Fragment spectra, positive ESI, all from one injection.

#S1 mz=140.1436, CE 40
55.055|6 [C4H7+ loss of C5H11N]
56.050|4 [C3H6N+ loss of C6H12]
57.935|1
58.029|2
58.066|3 [C3H8N+ loss of C6H10]
67.055|2 [C5H7+ loss of C4H11N]
69.045|2
69.071|4 [C5H9+ loss of C4H9N]
70.049|1
70.066|2 [C4H8N+ loss of C5H10]
72.081|2 [C4H10N+ loss of C5H8]
73.029|1
74.097|1
82.066|3 [C5H8N+ loss of C4H10]
83.086|1 [C6H11+ loss of C3H7N]
84.081|3 [C5H10N+ loss of C4H8]
95.086|3 [C7H11+ loss of C2H7N]
96.081|25 [C6H10N+ loss of C3H8]
98.097|3 [C6H12N+ loss of C3H6]
99.132|1
99.139|2
100.113|11 [C6H14N+ loss of C3H4]
110.097|3 [C7H12N+ loss of C2H6]
111.104|8
112.113|3 [C7H14N+ loss of C2H4]
116.972|4
138.128|4
140.144|100 [C9H18N+ (precursor)]
Annotation: Ion formula C9H18N+; adduct and structure open. Confidence 0.99. Observed at 621 s.

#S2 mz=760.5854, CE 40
60.082|6 [C3H10N+]
71.074|4
86.097|31 [C5H12N+]
98.985|3
104.108|2
125.000|21 [C2H6O4P+]
184.074|100 [C5H15NO4P+]
185.077|1
760.589|1 [C42H83NO8P+ (precursor)]
Annotation: phosphatidylcholine; PC 34:1; C42H82NO8P; [M+H]+. Sum composition; the individual chains are not resolved. Observed at 621 s.

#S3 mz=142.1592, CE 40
55.055|9 [C4H7+ loss of C5H13N]
58.066|43 [C3H8N+ loss of C6H12]
59.069|1
69.070|3 [C5H9+ loss of C4H11N]
72.081|2 [C4H10N+ loss of C5H10]
97.102|1
99.137|4
114.128|1
142.159|100 [C9H20N+ (precursor)]
Annotation: Ion formula C9H20N+; adduct and structure open. Confidence 0.99. Observed at 622 s.

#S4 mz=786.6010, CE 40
60.082|6 [C3H10N+]
71.074|4
86.097|32 [C5H12N+]
98.985|4
104.107|2
125.000|22 [C2H6O4P+]
184.074|100 [C5H15NO4P+]
185.077|2
786.602|1 [C44H85NO8P+ (precursor)]
Annotation: Lipid: PC 36:2 (C44H84NO8P, [M+H]+). Observed at 622 s.

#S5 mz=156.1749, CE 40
55.055|10 [C4H7+ loss of C6H15N]
58.066|20 [C3H8N+ loss of C7H14]
69.071|9 [C5H9+ loss of C5H13N]
72.082|8 [C4H10N+ loss of C6H12]
74.097|6 [C4H12N+ loss of C6H10]
74.938|2
83.086|4 [C6H11+ loss of C4H11N]
84.081|1
86.097|2 [C5H12N+ loss of C5H10]
92.949|1
100.112|1 [C6H14N+ loss of C4H8]
112.113|1 [C7H14N+ loss of C3H8]
115.965|2
133.975|1
156.175|100 [C10H22N+ (precursor)]
Annotation: Ion formula C10H22N+; adduct and structure open. Confidence 1.00. Observed at 622 s.

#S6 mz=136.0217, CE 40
65.039|1 [C5H5+ loss of C2HNS]
91.055|1
95.050|1
109.011|10 [C6H5S+ loss of HCN]
118.065|1
136.022|100 [C7H6NS+ (precursor)]
Annotation: Ion formula C7H6NS+; adduct and structure open. Class: Benzothiazoles. Confidence 0.99. Observed at 623 s.

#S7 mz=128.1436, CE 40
55.055|6 [C4H7+ loss of C4H11N]
58.066|16 [C3H8N+ loss of C5H10]
72.082|2 [C4H10N+ loss of C4H8]
74.097|1
84.081|1
98.097|2 [C6H12N+ loss of C2H6]
100.113|2 [C6H14N+ loss of C2H4]
128.144|100 [C8H18N+ (precursor)]
Annotation: Ion formula C8H18N+; adduct and structure open. Confidence 1.00. Observed at 623 s.

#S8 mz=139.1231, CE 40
55.055|13 [C4H7+ loss of C4H8N2]
56.050|5 [C3H6N+ loss of C5H9N]
58.029|4
58.066|5 [C3H8N+ loss of C5H7N]
67.055|1
69.045|55 [C3H5N2+ loss of C5H10]
69.070|5 [C5H9+ loss of C3H6N2]
70.066|3 [C4H8N+ loss of C4H7N]
72.081|1
82.066|1
83.050|1
83.086|5 [C6H11+ loss of C2H4N2]
84.081|16 [C5H10N+ loss of C3H5N]
85.089|2
93.070|1
95.086|1
96.081|22 [C6H10N+ loss of C2H5N]
97.065|2
98.072|3
98.097|29 [C6H12N+ loss of C2H3N]
99.105|10
110.097|3 [C7H12N+ loss of CH3N]
111.104|8
112.113|3 [C7H14N+ loss of HCN]
116.972|5
122.071|1
131.094|1
139.123|100 [C8H15N2+ (precursor)]
Annotation: Ion formula C8H15N2+; adduct and structure open. Confidence 0.99. Observed at 623 s.

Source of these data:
Organism: Mus musculus
Acquired on: ABI Sciex 5600 TripleTOF
Treatment: ovariectomy plus saline injection
Material: Feces
Sample metadata: sample source: feces; chromatography: Reversed phase; ACQUITY UPLC BEH C18 (100 x 2.1mm,1.7um)
Title: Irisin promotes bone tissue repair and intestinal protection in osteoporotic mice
